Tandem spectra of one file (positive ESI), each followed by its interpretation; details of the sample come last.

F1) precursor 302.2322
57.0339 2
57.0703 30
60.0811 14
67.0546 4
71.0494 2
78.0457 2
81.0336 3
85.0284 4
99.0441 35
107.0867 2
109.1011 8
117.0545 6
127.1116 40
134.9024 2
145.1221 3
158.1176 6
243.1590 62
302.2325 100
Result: The ion is C16H32NO4+. Class: Fatty Acyls. Estimated probability 0.99. RT 4.0 min.
Peak assignments: m/z 302.2325 precursor | m/z 243.1590 C13H23O4+ (loss of C3H9N) | m/z 158.1176 C8H16NO2+ | m/z 145.1221 C8H17O2+ | m/z 127.1116 C8H15O+ | m/z 117.0545 C5H9O3+ | m/z 109.1011 C8H13+ | m/z 99.0441 C5H7O2+ | m/z 85.0284 C4H5O2+ | m/z 81.0336 C5H5O+ | m/z 67.0546 C5H7+ | m/z 60.0811 C3H10N+ | m/z 57.0703 C4H9+

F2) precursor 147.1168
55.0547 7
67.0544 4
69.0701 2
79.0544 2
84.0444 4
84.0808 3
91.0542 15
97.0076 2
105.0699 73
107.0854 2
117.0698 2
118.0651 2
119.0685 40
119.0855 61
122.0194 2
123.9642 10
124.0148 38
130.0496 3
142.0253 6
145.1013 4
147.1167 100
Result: The ion is C11H15+. Estimated probability 1.00. RT 3.1 min.
Peak assignments: m/z 147.1167 precursor | m/z 119.0855 C9H11+ (loss of C2H4) | m/z 105.0699 C8H9+ (loss of C3H6) | m/z 91.0542 C7H7+ (loss of C4H8) | m/z 67.0544 C5H7+ (loss of C6H8) | m/z 55.0547 C4H7+ (loss of C7H8)

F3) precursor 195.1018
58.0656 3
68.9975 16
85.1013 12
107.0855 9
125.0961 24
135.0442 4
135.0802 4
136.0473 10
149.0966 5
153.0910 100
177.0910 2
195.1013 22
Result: The ion is C11H15O3+. Estimated probability 1.00. RT 3.3 min.
Peak assignments: m/z 195.1013 precursor | m/z 153.0910 C9H13O2+ (loss of C2H2O) | m/z 149.0966 C10H13O+ (loss of CH2O2) | m/z 125.0961 C8H13O+ (loss of C3H2O2) | m/z 107.0855 C8H11+ (loss of C3H4O3) | m/z 68.9975 C3HO2+

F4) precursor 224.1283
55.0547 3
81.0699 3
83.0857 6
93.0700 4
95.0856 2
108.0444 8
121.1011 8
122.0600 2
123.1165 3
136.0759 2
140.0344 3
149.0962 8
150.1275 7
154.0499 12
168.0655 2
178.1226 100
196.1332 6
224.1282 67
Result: The ion is C12H18NO3+. Class: Carboxylic acids and derivatives. Estimated probability 1.00. RT 3.7 min.
Peak assignments: m/z 224.1282 precursor | m/z 196.1332 C11H18NO2+ (loss of CO) | m/z 178.1226 C11H16NO+ (loss of CH2O2) | m/z 154.0499 C7H8NO3+ (loss of C5H10) | m/z 150.1275 C10H16N+ (loss of C2H2O3) | m/z 149.0962 C10H13O+ (loss of C2H5NO2) | m/z 108.0444 C6H6NO+ | m/z 83.0857 C6H11+

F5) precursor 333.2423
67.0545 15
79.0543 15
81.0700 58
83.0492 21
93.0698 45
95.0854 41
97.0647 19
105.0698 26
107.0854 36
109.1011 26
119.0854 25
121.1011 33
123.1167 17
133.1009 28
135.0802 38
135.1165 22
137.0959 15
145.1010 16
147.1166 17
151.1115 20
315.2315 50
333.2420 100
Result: The ion is C21H33O3+. Estimated probability 1.00. RT 3.9 min.
Peak assignments: m/z 333.2420 precursor | m/z 315.2315 C21H31O2+ (loss of H2O) | m/z 151.1115 C10H15O+ | m/z 147.1166 C11H15+ | m/z 145.1010 C11H13+ | m/z 137.0959 C9H13O+ | m/z 135.0802 C9H11O+ | m/z 119.0854 C9H11+ | m/z 109.1011 C8H13+ | m/z 107.0854 C8H11+ | m/z 105.0698 C8H9+ | m/z 97.0647 C6H9O+ | m/z 95.0854 C7H11+ | m/z 93.0698 C7H9+ | m/z 83.0492 C5H7O+ | m/z 81.0700 C6H9+ | m/z 79.0543 C6H7+ | m/z 67.0545 C5H7+

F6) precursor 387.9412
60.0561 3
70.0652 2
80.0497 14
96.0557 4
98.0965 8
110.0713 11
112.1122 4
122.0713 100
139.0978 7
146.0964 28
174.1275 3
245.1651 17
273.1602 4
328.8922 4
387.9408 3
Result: Tentative: Oroidin - CASMI2016 Category 1 - Challenge 7 (C11H11Br2N5O, [M+H]+), Nc1nc(C=CCNC(=O)c2cc(Br)c(Br)[nH]2)c[nH]1, or a close isomer. Class: Organic acids and derivatives / Carboxylic acids and derivatives. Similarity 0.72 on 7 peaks. RT 3.4 min.
Peak assignments: m/z 387.9408 precursor | m/z 139.0978 C6H11N4+ | m/z 122.0713 C6H8N3+ | m/z 110.0713 C5H8N3+ | m/z 96.0557 C4H6N3+ | m/z 80.0497 C5H6N+

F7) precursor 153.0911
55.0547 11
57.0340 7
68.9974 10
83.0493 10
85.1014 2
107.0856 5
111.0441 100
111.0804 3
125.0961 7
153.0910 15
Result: The ion is C9H13O2+. Estimated probability 1.00. RT 3.3 min.
Peak assignments: m/z 153.0910 precursor | m/z 125.0961 C8H13O+ (loss of CO) | m/z 111.0441 C6H7O2+ (loss of C3H6) | m/z 107.0856 C8H11+ (loss of CH2O2) | m/z 83.0493 C5H7O+ (loss of C4H6O) | m/z 68.9974 C3HO2+ (loss of C6H12) | m/z 57.0340 C3H5O+ (loss of C6H8O) | m/z 55.0547 C4H7+ (loss of C5H6O2)

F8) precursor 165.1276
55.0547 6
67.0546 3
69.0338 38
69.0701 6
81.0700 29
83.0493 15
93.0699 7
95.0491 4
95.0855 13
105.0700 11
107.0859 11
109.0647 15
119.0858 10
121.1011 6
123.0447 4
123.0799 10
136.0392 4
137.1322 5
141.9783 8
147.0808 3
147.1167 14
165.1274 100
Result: The ion is C11H17O+. Estimated probability 1.00. RT 3.2 min.
Peak assignments: m/z 165.1274 precursor | m/z 147.1167 C11H15+ (loss of H2O) | m/z 137.1322 C10H17+ (loss of CO) | m/z 123.0799 C8H11O+ (loss of C3H6) | m/z 119.0858 C9H11+ (loss of C2H6O) | m/z 109.0647 C7H9O+ (loss of C4H8) | m/z 107.0859 C8H11+ (loss of C3H6O) | m/z 105.0700 C8H9+ (loss of C3H8O) | m/z 95.0855 C7H11+ (loss of C4H6O) | m/z 95.0491 C6H7O+ (loss of C5H10) | m/z 93.0699 C7H9+ (loss of C4H8O) | m/z 83.0493 C5H7O+ (loss of C6H10) | m/z 81.0700 C6H9+ (loss of C5H8O) | m/z 69.0701 C5H9+ (loss of C6H8O) | m/z 69.0338 C4H5O+ (loss of C7H12) | m/z 67.0546 C5H7+ (loss of C6H10O) | m/z 55.0547 C4H7+

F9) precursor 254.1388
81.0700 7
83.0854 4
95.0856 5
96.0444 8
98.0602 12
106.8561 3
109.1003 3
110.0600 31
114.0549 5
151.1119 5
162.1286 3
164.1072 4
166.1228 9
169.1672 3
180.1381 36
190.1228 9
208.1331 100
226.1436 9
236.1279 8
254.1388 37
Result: The ion is C13H20NO4+. Estimated probability 1.00. RT 3.7 min.
Peak assignments: m/z 254.1388 precursor | m/z 236.1279 C13H18NO3+ (loss of H2O) | m/z 226.1436 C12H20NO3+ (loss of CO) | m/z 208.1331 C12H18NO2+ (loss of CH2O2) | m/z 190.1228 C12H16NO+ (loss of CH2O2 + H2O) | m/z 180.1381 C11H18NO+ (loss of C2H2O3) | m/z 166.1228 C10H16NO+ (loss of C3H4O3) | m/z 164.1072 C10H14NO+ (loss of C3H6O3) | m/z 151.1119 C10H15O+ | m/z 114.0549 C5H8NO2+ | m/z 110.0600 C6H8NO+ | m/z 98.0602 C5H8NO+ | m/z 96.0444 C5H6NO+ | m/z 95.0856 C7H11+ | m/z 81.0700 C6H9+

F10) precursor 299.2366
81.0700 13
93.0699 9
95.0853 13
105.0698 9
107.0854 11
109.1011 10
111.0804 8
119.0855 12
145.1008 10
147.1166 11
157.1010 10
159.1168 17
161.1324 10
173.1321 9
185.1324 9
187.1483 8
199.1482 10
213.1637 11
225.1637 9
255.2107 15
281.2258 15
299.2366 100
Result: The ion is C21H31O+. Class: Steroids and steroid derivatives. Estimated probability 1.00. RT 3.8 min.
Peak assignments: m/z 299.2366 precursor | m/z 281.2258 C21H29+ (loss of H2O) | m/z 255.2107 C19H27+ (loss of C2H4O) | m/z 225.1637 C17H21+ (loss of C4H10O) | m/z 213.1637 C16H21+ (loss of C5H10O) | m/z 199.1482 C15H19+ | m/z 187.1483 C14H19+ | m/z 185.1324 C14H17+ | m/z 173.1321 C13H17+ | m/z 161.1324 C12H17+ | m/z 159.1168 C12H15+ | m/z 157.1010 C12H13+ | m/z 147.1166 C11H15+ | m/z 145.1008 C11H13+ | m/z 119.0855 C9H11+ | m/z 111.0804 C7H11O+ | m/z 109.1011 C8H13+ | m/z 107.0854 C8H11+ | m/z 105.0698 C8H9+ | m/z 95.0853 C7H11+ | m/z 93.0699 C7H9+ | m/z 81.0700 C6H9+

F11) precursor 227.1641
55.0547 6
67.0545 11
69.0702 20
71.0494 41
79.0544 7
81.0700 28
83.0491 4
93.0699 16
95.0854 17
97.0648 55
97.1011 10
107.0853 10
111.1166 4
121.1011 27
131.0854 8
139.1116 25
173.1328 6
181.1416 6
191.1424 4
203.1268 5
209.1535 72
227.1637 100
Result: The ion is C13H23O3+. Estimated probability 1.00. RT 3.9 min.
Peak assignments: m/z 227.1637 precursor | m/z 209.1535 C13H21O2+ (loss of H2O) | m/z 191.1424 C13H19O+ (loss of 2 H2O) | m/z 173.1328 C13H17+ (loss of 3 H2O) | m/z 139.1116 C9H15O+ (loss of C4H8O2) | m/z 131.0854 C10H11+ (loss of C3H12O3) | m/z 111.1166 C8H15+ | m/z 107.0853 C8H11+ | m/z 97.1011 C7H13+ | m/z 97.0648 C6H9O+ | m/z 95.0854 C7H11+ | m/z 93.0699 C7H9+ | m/z 83.0491 C5H7O+ | m/z 81.0700 C6H9+ | m/z 79.0544 C6H7+ | m/z 71.0494 C4H7O+ | m/z 69.0702 C5H9+ | m/z 67.0545 C5H7+ | m/z 55.0547 C4H7+

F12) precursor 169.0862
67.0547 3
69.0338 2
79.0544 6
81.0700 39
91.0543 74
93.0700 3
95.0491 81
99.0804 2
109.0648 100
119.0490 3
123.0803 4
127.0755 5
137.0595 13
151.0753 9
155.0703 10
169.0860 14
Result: The ion is C9H13O3+. Estimated probability 1.00. RT 3.3 min.
Peak assignments: m/z 169.0860 precursor | m/z 155.0703 C8H11O3+ (loss of CH2) | m/z 151.0753 C9H11O2+ (loss of H2O) | m/z 137.0595 C8H9O2+ (loss of CH4O) | m/z 127.0755 C7H11O2+ (loss of C2H2O) | m/z 109.0648 C7H9O+ (loss of C2H4O2) | m/z 95.0491 C6H7O+ (loss of C3H6O2) | m/z 91.0543 C7H7+ (loss of C2H6O3) | m/z 81.0700 C6H9+ (loss of C3H4O3) | m/z 79.0544 C6H7+ (loss of C3H6O3)

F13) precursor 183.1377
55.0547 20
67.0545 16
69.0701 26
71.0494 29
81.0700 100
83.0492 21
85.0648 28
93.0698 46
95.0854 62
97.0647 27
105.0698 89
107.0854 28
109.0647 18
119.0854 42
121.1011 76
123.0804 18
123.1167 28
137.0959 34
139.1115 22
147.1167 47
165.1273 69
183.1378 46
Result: The ion is C11H19O2+. Estimated probability 1.00. RT 3.8 min.
Peak assignments: m/z 183.1378 precursor | m/z 165.1273 C11H17O+ (loss of H2O) | m/z 147.1167 C11H15+ (loss of 2 H2O) | m/z 139.1115 C9H15O+ (loss of C2H4O) | m/z 137.0959 C9H13O+ (loss of C2H6O) | m/z 123.0804 C8H11O+ (loss of C3H8O) | m/z 119.0854 C9H11+ (loss of C2H8O2) | m/z 109.0647 C7H9O+ (loss of C4H10O) | m/z 107.0854 C8H11+ (loss of C3H8O2) | m/z 105.0698 C8H9+ (loss of C3H10O2) | m/z 97.0647 C6H9O+ (loss of C5H10O) | m/z 95.0854 C7H11+ (loss of C4H8O2) | m/z 93.0698 C7H9+ (loss of C4H10O2) | m/z 85.0648 C5H9O+ (loss of C6H10O) | m/z 83.0492 C5H7O+ | m/z 81.0700 C6H9+ | m/z 71.0494 C4H7O+ | m/z 69.0701 C5H9+ | m/z 67.0545 C5H7+ | m/z 55.0547 C4H7+

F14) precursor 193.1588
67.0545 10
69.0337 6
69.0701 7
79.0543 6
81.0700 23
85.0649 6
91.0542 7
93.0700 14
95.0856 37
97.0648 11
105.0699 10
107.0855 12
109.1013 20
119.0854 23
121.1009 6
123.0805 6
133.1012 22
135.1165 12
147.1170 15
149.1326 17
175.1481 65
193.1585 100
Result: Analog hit: 12-Hydroxy lauric acid | O=C(O)CCCCCCCCCCCO | [M+H-2H2O]+ | delta +12.0000 | +C. Ion formula C13H21O+. RT 3.8 min.
Peak assignments: m/z 193.1585 precursor | m/z 175.1481 C13H19+ (loss of H2O) | m/z 149.1326 C11H17+ (loss of C2H4O) | m/z 147.1170 C11H15+ (loss of C2H6O) | m/z 123.0805 C8H11O+ (loss of C5H10) | m/z 119.0854 C9H11+ (loss of C4H10O) | m/z 109.1013 C8H13+ (loss of C5H8O) | m/z 107.0855 C8H11+ (loss of C5H10O) | m/z 105.0699 C8H9+ (loss of C5H12O) | m/z 97.0648 C6H9O+ (loss of C7H12) | m/z 95.0856 C7H11+ (loss of C6H10O) | m/z 93.0700 C7H9+ | m/z 91.0542 C7H7+ | m/z 85.0649 C5H9O+ | m/z 81.0700 C6H9+ | m/z 79.0543 C6H7+ | m/z 69.0701 C5H9+ | m/z 69.0337 C4H5O+ | m/z 67.0545 C5H7+

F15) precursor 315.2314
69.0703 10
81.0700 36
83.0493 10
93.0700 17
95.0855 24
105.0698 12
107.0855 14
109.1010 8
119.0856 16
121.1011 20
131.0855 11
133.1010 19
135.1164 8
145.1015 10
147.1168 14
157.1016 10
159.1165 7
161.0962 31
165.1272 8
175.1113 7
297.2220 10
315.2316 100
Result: The ion is C21H31O2+. Estimated probability 1.00. RT 4.0 min.
Peak assignments: m/z 315.2316 precursor | m/z 297.2220 C21H29O+ (loss of H2O) | m/z 175.1113 C12H15O+ | m/z 165.1272 C11H17O+ | m/z 161.0962 C11H13O+ | m/z 159.1165 C12H15+ | m/z 157.1016 C12H13+ | m/z 147.1168 C11H15+ | m/z 145.1015 C11H13+ | m/z 131.0855 C10H11+ | m/z 119.0856 C9H11+ | m/z 109.1010 C8H13+ | m/z 107.0855 C8H11+ | m/z 105.0698 C8H9+ | m/z 95.0855 C7H11+ | m/z 93.0700 C7H9+ | m/z 83.0493 C5H7O+ | m/z 81.0700 C6H9+ | m/z 69.0703 C5H9+

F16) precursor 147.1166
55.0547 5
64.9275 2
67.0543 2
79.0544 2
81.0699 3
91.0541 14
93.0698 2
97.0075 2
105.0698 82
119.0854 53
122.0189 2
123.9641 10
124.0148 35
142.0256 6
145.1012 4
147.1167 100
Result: The ion is C11H15+. Estimated probability 1.00. RT 3.8 min.
Peak assignments: m/z 147.1167 precursor | m/z 119.0854 C9H11+ (loss of C2H4) | m/z 105.0698 C8H9+ (loss of C3H6) | m/z 91.0541 C7H7+ (loss of C4H8) | m/z 55.0547 C4H7+ (loss of C7H8)

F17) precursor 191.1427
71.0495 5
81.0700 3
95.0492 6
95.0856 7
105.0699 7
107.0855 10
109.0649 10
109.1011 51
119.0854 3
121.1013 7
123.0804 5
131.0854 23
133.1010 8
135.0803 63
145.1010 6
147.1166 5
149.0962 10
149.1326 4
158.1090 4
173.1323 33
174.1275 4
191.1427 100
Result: The ion is C13H19O+. Estimated probability 1.00. RT 3.8 min.
Ranked candidates for C13H18O [M+H]+: 4-(2,6,6-trimethylcyclohex-2-en-1-ylidene)but-3-en-2-one, CC(=O)C=C=C1C(C)=CCCC1(C)C, p=0.23 | 4-(6,6-dimethyl-2-bicyclo[3.1.1]hept-2-enyl)but-3-en-2-one, CC(=O)C=CC1=CCC2CC1C2(C)C, p=0.08 | not listed, p=0.69
Peak assignments: m/z 191.1427 precursor | m/z 173.1323 C13H17+ (loss of H2O) | m/z 149.1326 C11H17+ (loss of C2H2O) | m/z 149.0962 C10H13O+ (loss of C3H6) | m/z 147.1166 C11H15+ (loss of C2H4O) | m/z 145.1010 C11H13+ (loss of C2H6O) | m/z 135.0803 C9H11O+ (loss of C4H8) | m/z 131.0854 C10H11+ (loss of C3H8O) | m/z 123.0804 C8H11O+ (loss of C5H8) | m/z 119.0854 C9H11+ (loss of C4H8O) | m/z 109.1011 C8H13+ (loss of C5H6O) | m/z 109.0649 C7H9O+ (loss of C6H10) | m/z 107.0855 C8H11+ (loss of C5H8O) | m/z 105.0699 C8H9+ (loss of C5H10O) | m/z 95.0856 C7H11+ (loss of C6H8O) | m/z 95.0492 C6H7O+ (loss of C7H12) | m/z 81.0700 C6H9+ | m/z 71.0495 C4H7O+

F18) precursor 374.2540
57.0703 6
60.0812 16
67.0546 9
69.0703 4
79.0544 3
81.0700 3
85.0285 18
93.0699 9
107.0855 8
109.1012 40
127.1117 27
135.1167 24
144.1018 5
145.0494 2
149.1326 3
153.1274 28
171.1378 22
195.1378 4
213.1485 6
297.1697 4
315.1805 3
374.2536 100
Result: Fragments are those of a acylcarnitine. Mass fits CAR 12:1;O2, C19H35NO6, as [M+H]+. RT 3.6 min.
Peak assignments: m/z 374.2536 precursor | m/z 315.1805 C16H27O6+ (loss of C3H9N) | m/z 297.1697 C16H25O5+ (loss of C3H11NO) | m/z 213.1485 C12H21O3+ | m/z 195.1378 C12H19O2+ | m/z 171.1378 C10H19O2+ | m/z 153.1274 C10H17O+ | m/z 149.1326 C11H17+ | m/z 145.0494 C6H9O4+ | m/z 144.1018 C7H14NO2+ | m/z 127.1117 C8H15O+ | m/z 109.1012 C8H13+ | m/z 107.0855 C8H11+ | m/z 93.0699 C7H9+ | m/z 85.0285 C4H5O2+ | m/z 81.0700 C6H9+ | m/z 79.0544 C6H7+ | m/z 69.0703 C5H9+ | m/z 67.0546 C5H7+ | m/z 60.0812 C3H10N+ | m/z 57.0703 C4H9+

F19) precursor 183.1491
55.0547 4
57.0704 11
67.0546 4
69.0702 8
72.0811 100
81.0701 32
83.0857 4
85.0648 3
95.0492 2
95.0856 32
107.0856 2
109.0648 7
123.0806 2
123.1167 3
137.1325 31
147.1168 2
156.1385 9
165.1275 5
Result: Likely formula C10H18N2O ([M+H]+, ion C10H19N2O+). Estimated probability 0.97. RT 3.4 min.
Peak assignments: m/z 156.1385 C9H18NO+ (loss of HCN) | m/z 109.0648 C7H9O+ (loss of C3H10N2) | m/z 95.0856 C7H11+ (loss of C3H8N2O) | m/z 81.0701 C6H9+ | m/z 72.0811 C4H10N+ | m/z 69.0702 C5H9+ | m/z 67.0546 C5H7+ | m/z 57.0704 C4H9+

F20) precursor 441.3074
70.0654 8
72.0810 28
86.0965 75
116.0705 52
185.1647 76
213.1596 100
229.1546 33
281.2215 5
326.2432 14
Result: Likely formula C22H40N4O5 ([M+H]+, ion C22H41N4O5+). Estimated probability 0.99. RT 3.2 min.
Peak assignments: m/z 326.2432 C17H32N3O3+ | m/z 281.2215 C16H29N2O2+ | m/z 229.1546 C11H21N2O3+ | m/z 213.1596 C11H21N2O2+ | m/z 185.1647 C10H21N2O+ | m/z 116.0705 C5H10NO2+ | m/z 86.0965 C5H12N+ | m/z 72.0810 C4H10N+ | m/z 70.0654 C4H8N+

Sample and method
Source given for the study: environmental samples
Mass spectrometer: Q Exactive
Preparation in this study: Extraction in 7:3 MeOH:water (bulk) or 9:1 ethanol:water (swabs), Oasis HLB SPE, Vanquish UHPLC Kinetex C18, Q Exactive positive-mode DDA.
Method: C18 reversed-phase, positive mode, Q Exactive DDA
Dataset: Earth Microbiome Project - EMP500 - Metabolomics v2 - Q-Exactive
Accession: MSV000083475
